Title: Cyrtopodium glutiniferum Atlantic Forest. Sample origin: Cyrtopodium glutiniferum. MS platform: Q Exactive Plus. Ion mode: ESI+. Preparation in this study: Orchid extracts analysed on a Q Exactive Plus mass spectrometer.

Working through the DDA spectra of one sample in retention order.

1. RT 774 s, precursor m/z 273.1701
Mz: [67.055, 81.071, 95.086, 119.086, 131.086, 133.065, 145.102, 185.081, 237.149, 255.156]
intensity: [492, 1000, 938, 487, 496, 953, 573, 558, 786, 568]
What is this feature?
Main product ions: 185.081 C9H13O4+, 145.102 C11H13+, 133.065 C9H9O+, 131.086 C10H11+, 95.086 C7H11+, 81.071 C6H9+. The ion is C14H25O5+. Confidence 0.99.

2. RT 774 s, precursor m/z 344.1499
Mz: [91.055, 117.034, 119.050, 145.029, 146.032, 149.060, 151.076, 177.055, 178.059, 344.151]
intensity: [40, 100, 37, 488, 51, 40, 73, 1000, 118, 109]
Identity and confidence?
Assigned ions: 177.055 C10H9O3+, 151.076 C9H11O2+, 149.060 C9H9O2+, 145.029 C9H5O2+, 119.050 C8H7O+, 117.034 C8H5O+. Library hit: n-feruloyl-3-methoxytyramine; C19H21NO5; [M+H]+; COc1cc(C=CC(O)=NCCc2ccc(O)c(OC)c2)ccc1O. Compound class: Phenylpropanoids and polyketides > Cinnamic acids and derivatives.

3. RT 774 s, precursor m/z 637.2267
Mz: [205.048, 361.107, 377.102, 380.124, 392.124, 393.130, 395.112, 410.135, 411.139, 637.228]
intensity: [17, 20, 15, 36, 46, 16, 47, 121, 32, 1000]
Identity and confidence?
Fragments: 395.112 C20H20NaO7+, 361.107 C20H18NaO5+, 205.048 C9H10NaO4+. C32H38NaO12+; most likely C32H38O12 as [M+Na]+. No structure assigned. Confidence 1.00.
Possible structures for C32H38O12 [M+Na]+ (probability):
COc1cc(C(O)C(CO)Oc2c(OC)cc(C3Oc4c(OC)cc(C=CCO)cc4C3CO)cc2OC)cc(OC)c1O (in silico), p=0.19
something else, p=0.81

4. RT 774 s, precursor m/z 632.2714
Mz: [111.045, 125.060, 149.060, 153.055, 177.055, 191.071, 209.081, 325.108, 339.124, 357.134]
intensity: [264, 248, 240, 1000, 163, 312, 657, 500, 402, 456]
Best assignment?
Fragments: 339.124 C20H19O5+, 325.108 C19H17O5+, 209.081 C11H13O4+, 153.055 C8H9O3+. C32H42NO12+; most likely C32H38O12 as [M+NH4]+. No structure assigned. Confidence 0.99.
Possible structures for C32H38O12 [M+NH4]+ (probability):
buddlenol C, COc1cc(C(O)C(CO)Oc2c(OC)cc(C3OCC4C(c5cc(OC)c(O)c(OC)c5)OCC34)cc2OC)ccc1O, p=0.10
something else, p=0.90

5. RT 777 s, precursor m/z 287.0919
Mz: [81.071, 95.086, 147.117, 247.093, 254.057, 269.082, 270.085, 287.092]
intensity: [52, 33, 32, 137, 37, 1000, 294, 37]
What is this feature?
Fragment formulas: 269.082 C16H13O4+, 81.071 C6H9+. C16H15O5+; most likely C16H14O5 as [M+H]+. No structure assigned. Confidence 0.96.

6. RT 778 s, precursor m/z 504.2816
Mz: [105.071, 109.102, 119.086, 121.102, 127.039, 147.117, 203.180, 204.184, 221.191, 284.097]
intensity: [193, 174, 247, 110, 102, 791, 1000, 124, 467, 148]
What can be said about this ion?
Fragment formulas: 221.191 C15H25O+, 203.180 C15H23+, 147.117 C11H15+, 119.086 C9H11+. C24H42NO10+; most likely C24H38O10 as [M+NH4]+. No structure assigned. Class: Prenol lipids. Confidence 0.99.

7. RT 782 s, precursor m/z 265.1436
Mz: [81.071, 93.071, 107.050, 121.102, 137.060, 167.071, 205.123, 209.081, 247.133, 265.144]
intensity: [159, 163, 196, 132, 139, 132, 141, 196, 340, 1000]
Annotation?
Assigned ions: 247.133 C15H19O3+, 209.081 C11H13O4+, 205.123 C13H17O2+, 107.050 C7H7O+, 93.071 C7H9+, 81.071 C6H9+. The ion is C15H21O4+. Confidence 1.00.
Possible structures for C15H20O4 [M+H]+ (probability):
Hulupinic acid, CC(C)=CCC1(CC=C(C)C)C(=O)C(O)=C(O)C1=O, p=0.12
something else, p=0.88

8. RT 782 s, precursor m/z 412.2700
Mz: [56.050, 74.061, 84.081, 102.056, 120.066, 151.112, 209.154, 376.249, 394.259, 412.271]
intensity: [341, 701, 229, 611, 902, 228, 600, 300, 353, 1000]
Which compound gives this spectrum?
The ion is C22H38NO6+. Class: Carboxylic acids and derivatives. Confidence 0.98.

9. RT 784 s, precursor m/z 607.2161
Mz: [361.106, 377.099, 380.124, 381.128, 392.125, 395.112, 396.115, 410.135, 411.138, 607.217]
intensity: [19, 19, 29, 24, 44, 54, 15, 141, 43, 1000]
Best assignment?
Main product ions: 395.112 C20H20NaO7+, 361.106 C20H18NaO5+. C31H36NaO11+; most likely C31H36O11 as [M+Na]+. No structure assigned. Class: 2-arylbenzofuran flavonoids. Confidence 0.96.
Possible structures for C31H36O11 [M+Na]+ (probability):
buddlenol B, COc1cc(C(O)C(CO)Oc2c(OC)cc(C3Oc4c(OC)cc(C=CCO)cc4C3CO)cc2OC)ccc1O, p=0.47
something else, p=0.53

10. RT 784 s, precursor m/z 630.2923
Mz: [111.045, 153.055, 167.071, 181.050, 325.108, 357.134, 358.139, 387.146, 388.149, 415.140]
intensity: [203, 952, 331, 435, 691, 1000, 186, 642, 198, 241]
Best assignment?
Fragments: 357.134 C20H21O6+, 325.108 C19H17O5+, 153.055 C8H9O3+. C33H44NO11+; most likely C33H40O11 as [M+NH4]+. No structure assigned. Confidence 0.99.

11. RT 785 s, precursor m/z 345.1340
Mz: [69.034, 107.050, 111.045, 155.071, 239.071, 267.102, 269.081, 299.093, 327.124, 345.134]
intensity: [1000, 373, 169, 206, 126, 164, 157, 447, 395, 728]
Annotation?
Fragments: 327.124 C19H19O5+, 299.093 C17H15O5+, 155.071 C8H11O3+, 111.045 C6H7O2+, 107.050 C7H7O+, 69.034 C4H5O+. The ion is C19H21O6+. Confidence 0.99.

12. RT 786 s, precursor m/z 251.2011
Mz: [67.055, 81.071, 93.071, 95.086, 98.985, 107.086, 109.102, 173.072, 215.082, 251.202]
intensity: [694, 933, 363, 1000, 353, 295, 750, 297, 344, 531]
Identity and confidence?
The ion is C16H27O2+. Confidence 1.00.

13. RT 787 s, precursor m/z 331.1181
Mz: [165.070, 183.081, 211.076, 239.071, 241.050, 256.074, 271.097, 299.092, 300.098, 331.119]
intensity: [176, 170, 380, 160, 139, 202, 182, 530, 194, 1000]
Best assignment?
Fragments: 299.092 C17H15O5+, 271.097 C16H15O4+, 211.076 C14H11O2+. The ion is C18H19O6+. Confidence 1.00.

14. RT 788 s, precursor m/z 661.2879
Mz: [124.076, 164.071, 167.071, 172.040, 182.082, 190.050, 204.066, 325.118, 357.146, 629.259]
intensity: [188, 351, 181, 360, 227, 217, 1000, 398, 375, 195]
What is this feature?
Fragments: 357.146 C19H21N2O5+, 204.066 C11H10NO3+, 172.040 C10H6NO2+, 164.071 C9H10NO2+. C35H41N4O9+; most likely C35H40N4O9 as [M+H]+. No structure assigned. Class: Tetrapyrroles and derivatives. Confidence 0.95.

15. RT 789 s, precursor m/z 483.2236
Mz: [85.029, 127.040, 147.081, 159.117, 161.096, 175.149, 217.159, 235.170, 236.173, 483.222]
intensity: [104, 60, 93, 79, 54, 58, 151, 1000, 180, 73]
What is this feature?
Peaks explained: 235.170 C15H23O2+, 217.159 C15H21O+, 85.029 C4H5O2+. The ion is C24H35O10+. Class: Prenol lipids. Confidence 0.97.

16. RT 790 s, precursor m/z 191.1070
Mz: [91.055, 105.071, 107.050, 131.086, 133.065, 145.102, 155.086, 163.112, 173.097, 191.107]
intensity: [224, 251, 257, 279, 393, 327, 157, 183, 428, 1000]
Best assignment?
Fragment formulas: 173.097 C12H13O+, 133.065 C9H9O+. The ion is C12H15O2+. Confidence 1.00.

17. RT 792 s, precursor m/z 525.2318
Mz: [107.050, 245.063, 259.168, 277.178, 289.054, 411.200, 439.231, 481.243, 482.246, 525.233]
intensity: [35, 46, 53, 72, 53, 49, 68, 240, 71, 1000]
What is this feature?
Assigned ions: 481.243 C23H38NaO9+, 277.178 C15H26NaO3+. C24H38NaO11+; most likely C24H38O11 as [M+Na]+. No structure assigned. Confidence 0.95.

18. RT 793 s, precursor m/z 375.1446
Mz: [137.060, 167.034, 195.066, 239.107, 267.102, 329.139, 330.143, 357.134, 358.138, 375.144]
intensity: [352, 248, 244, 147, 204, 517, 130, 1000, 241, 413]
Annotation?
Assigned ions: 357.134 C20H21O6+, 195.066 C10H11O4+, 167.034 C8H7O4+, 137.060 C8H9O2+. C20H23O7+; most likely C20H22O7 as [M+H]+. No structure assigned. Confidence 0.95.
Possible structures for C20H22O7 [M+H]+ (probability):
Nortrachelogenin, COc1cc(CC2COC(=O)C2(O)Cc2ccc(O)c(OC)c2)ccc1O, p=0.20
thujaplicatin, COc1cc(CC2COC(=O)C2Cc2cc(O)c(O)c(OC)c2)ccc1O, p=0.03
something else, p=0.77

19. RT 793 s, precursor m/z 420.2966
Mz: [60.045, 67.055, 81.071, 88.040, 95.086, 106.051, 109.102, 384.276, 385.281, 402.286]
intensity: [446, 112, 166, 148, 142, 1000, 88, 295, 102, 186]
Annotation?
Fragment formulas: 402.286 C21H40NO6+, 384.276 C21H38NO5+, 106.051 C3H8NO3+, 60.045 C2H6NO+. C21H42NO7+; most likely C21H41NO7 as [M+H]+. No structure assigned. Confidence 0.98.

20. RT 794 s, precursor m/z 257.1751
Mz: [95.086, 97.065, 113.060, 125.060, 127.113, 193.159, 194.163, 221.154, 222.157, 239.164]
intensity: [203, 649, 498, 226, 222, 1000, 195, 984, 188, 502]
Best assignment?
Main product ions: 221.154 C14H21O2+, 193.159 C13H21O+, 113.060 C6H9O2+, 97.065 C6H9O+. The ion is C14H25O4+. Confidence 1.00.

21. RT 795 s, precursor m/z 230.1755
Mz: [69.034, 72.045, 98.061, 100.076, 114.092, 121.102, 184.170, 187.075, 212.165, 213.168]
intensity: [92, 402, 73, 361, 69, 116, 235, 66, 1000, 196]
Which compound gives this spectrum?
Fragments: 212.165 C12H22NO2+, 72.045 C3H6NO+. C12H24NO3+; most likely C12H23NO3 as [M+H]+. No structure assigned. Confidence 0.99.
Possible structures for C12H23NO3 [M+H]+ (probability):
10-(dimethylamino)-10-oxodecanoic acid, CN(C)C(=O)CCCCCCCCC(=O)O (in silico), p=0.21
something else, p=0.79

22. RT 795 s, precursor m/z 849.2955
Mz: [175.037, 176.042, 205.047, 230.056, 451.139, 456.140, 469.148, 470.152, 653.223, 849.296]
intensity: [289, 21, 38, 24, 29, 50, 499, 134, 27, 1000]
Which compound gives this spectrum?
Fragment formulas: 469.148 C23H26NaO9+, 175.037 C8H8NaO3+. C42H50NaO17+; most likely C42H50O17 as [M+Na]+. No structure assigned. Class: Furanoid lignans. Confidence 0.92.

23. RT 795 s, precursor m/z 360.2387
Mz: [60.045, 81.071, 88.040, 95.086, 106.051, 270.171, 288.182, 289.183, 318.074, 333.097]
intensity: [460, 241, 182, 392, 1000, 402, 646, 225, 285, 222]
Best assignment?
Fragment formulas: 288.182 C14H26NO5+, 106.051 C3H8NO3+. C18H34NO6+; most likely C18H33NO6 as [M+H]+. No structure assigned. Confidence 0.96.

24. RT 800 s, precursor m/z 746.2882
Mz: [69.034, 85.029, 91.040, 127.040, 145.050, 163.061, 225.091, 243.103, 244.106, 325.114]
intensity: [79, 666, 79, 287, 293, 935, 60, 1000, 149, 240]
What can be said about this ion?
Peaks explained: 243.103 C15H15O3+, 163.061 C6H11O5+, 145.050 C6H9O4+, 85.029 C4H5O2+. C33H48NO18+; most likely C33H44O18 as [M+NH4]+. No structure assigned. Class: Stilbenes. Confidence 0.99.

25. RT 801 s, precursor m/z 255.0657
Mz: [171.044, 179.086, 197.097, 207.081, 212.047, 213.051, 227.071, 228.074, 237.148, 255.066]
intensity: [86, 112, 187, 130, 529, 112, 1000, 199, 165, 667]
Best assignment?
Assigned ions: 227.071 C14H11O3+, 171.044 C11H7O2+. The ion is C15H11O4+. Confidence 0.98.

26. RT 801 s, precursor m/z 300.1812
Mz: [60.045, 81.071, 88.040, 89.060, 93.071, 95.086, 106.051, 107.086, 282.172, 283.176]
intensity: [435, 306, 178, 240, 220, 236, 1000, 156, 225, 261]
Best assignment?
The ion is C15H26NO5+. Confidence 1.00.

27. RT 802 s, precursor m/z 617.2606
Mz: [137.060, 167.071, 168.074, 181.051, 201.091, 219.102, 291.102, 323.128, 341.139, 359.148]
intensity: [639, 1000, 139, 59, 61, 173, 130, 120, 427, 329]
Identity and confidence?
Fragments: 167.071 C9H11O3+, 137.060 C8H9O2+. C32H41O12+; most likely C32H40O12 as [M+H]+. No structure assigned. Confidence 0.98.

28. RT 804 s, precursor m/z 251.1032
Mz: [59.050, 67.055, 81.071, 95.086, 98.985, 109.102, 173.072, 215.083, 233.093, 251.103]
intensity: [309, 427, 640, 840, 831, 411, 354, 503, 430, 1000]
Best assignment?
The ion is C12H15N2O4+. This ion alone may not settle the call. Confidence 0.95.

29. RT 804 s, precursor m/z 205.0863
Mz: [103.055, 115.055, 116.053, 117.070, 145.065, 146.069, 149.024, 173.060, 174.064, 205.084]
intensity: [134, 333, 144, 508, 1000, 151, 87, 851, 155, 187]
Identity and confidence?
Fragments: 173.060 C11H9O2+, 145.065 C10H9O+, 117.070 C9H9+, 115.055 C9H7+, 103.055 C8H7+. Level 3: related to the [M+H-H2O]+ ion of Sinapyl alcohol, COc1cc(C=CCO)cc(OC)c1O, with +C (+12.0000 Da). Ion formula C12H13O3+. The formula is firmer than the structure.

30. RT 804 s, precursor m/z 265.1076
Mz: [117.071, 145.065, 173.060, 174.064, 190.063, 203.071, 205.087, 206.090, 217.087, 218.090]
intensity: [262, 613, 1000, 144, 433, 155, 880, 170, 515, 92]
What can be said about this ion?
Assigned ions: 205.087 C12H13O3+, 173.060 C11H9O2+, 145.065 C10H9O+. The ion is C14H17O5+. Confidence 1.00.

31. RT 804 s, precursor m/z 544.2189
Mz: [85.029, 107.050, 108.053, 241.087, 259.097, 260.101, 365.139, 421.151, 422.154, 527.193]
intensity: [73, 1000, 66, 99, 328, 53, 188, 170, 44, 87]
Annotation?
Fragments: 259.097 C15H15O4+, 107.050 C7H7O+. C28H34NO10+; most likely C28H30O10 as [M+NH4]+. No structure assigned. Confidence 1.00.

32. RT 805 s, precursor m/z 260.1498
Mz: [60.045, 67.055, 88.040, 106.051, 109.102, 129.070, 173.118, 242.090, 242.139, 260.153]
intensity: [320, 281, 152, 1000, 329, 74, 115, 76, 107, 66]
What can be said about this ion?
Assigned ions: 173.118 C9H17O3+, 109.102 C8H13+, 106.051 C3H8NO3+, 88.040 C3H6NO2+, 67.055 C5H7+, 60.045 C2H6NO+. C12H22NO5+; most likely C12H21NO5 as [M+H]+. No structure assigned. Confidence 0.97.

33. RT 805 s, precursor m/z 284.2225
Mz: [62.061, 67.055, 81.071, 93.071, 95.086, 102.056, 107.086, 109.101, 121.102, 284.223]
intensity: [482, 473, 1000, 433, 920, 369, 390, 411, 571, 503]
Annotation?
Fragment formulas: 121.102 C9H13+, 95.086 C7H11+, 81.071 C6H9+. The ion is C16H30NO3+. Confidence 1.00.

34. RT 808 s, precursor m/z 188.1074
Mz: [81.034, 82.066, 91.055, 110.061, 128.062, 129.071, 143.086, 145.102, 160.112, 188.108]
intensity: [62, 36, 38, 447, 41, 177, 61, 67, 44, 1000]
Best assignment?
Fragment formulas: 145.102 C11H13+, 129.071 C10H9+, 110.061 C6H8NO+, 81.034 C5H5O+. The ion is C12H14NO+. Confidence 0.99.

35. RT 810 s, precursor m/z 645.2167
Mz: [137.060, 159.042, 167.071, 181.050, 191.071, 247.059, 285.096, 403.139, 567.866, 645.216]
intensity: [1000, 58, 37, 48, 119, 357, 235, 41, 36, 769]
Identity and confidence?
Assigned ions: 247.059 C11H12NaO5+, 137.060 C8H9O2+. C30H38NaO14+; most likely C30H38O14 as [M+Na]+. No structure assigned. Confidence 0.96.

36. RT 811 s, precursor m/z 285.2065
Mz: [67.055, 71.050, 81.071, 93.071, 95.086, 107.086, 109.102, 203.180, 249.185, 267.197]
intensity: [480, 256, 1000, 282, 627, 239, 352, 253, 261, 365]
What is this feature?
Main product ions: 95.086 C7H11+, 81.071 C6H9+. The ion is C16H29O4+. Confidence 0.99.

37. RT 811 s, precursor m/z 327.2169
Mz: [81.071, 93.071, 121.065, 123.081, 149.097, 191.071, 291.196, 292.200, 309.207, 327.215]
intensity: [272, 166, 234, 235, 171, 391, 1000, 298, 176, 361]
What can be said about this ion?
Peaks explained: 309.207 C18H29O4+, 291.196 C18H27O3+, 149.097 C10H13O+, 123.081 C8H11O+, 121.065 C8H9O+, 81.071 C6H9+. The ion is C18H31O5+. Confidence 1.00.

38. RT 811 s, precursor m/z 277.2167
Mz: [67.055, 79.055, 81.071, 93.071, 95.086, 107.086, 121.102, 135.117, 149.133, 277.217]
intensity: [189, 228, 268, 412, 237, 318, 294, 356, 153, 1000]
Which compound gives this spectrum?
Fragments: 135.117 C10H15+, 93.071 C7H9+. The ion is C18H29O2+. Confidence 1.00.
